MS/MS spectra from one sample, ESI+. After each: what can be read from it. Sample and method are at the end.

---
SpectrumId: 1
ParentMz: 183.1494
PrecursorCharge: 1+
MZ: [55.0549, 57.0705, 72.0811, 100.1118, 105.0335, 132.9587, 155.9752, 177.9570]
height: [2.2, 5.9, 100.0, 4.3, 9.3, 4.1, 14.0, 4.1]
annotation: [null, "C4H9+ (C6H10N2O lost)", "C4H10N+ (C6H9NO lost)", "C6H14N+ (C4H5NO lost)", null, null, null, null]
Assignment: C10H19N2O+; most likely C10H18N2O as [M+H]+. No structure assigned. Elutes at 3.2 min.

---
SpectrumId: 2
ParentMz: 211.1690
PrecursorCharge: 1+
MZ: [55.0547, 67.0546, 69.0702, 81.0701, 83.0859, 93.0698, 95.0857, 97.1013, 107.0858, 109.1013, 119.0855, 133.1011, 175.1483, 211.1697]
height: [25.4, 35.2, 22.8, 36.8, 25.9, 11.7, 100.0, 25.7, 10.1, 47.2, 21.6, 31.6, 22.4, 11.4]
annotation: ["C4H7+ (C9H16O2 lost)", "C5H7+ (C8H16O2 lost)", "C5H9+ (C8H14O2 lost)", "C6H9+ (C7H14O2 lost)", "C6H11+ (C7H12O2 lost)", "C7H9+ (C6H14O2 lost)", "C7H11+ (C6H12O2 lost)", "C7H13+ (C6H10O2 lost)", "C8H11+ (C5H12O2 lost)", "C8H13+ (C5H10O2 lost)", null, "C10H13+ (C3H10O2 lost)", "C13H19+ (2 H2O lost)", "C13H23O2+ (precursor)"]
Assignment: The ion is C13H23O2+. Elutes at 4.6 min.

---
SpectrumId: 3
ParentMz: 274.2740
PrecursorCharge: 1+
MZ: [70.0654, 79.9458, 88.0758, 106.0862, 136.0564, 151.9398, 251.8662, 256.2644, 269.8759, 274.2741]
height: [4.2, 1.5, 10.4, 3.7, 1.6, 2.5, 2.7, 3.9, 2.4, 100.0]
annotation: ["C4H8N+", null, "C4H10NO+ (C12H26O lost)", "C4H12NO2+ (C12H24 lost)", null, null, null, "C16H34NO+ (H2O lost)", null, "C16H36NO2+ (precursor)"]
Assignment: The ion is C16H36NO2+. Elutes at 7.8 min.
Possible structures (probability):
- Palmitic acid, CCCCCCCCCCCCCCCC(=O)O as [M+NH4]+: 0.30
- Lauryldiethanolamine, CCCCCCCCCCCCN(CCO)CCO as [M+H]+: 0.23
- not listed: 0.47

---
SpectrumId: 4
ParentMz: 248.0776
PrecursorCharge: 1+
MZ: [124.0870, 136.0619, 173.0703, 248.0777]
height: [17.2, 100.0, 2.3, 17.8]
annotation: [null, "C5H6N5+ (C5H4O3 lost)", null, "C10H10N5O3+ (precursor)"]
Assignment: Best ion formula, uncertain: C10H10N5O3+. Elutes at 11.8 min.

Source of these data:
Acquired on: Q Exactive
Method: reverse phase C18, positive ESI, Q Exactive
Run type: blank
Title: ABX 3D Mouse Plates 1-16
Keywords: 3DMouse
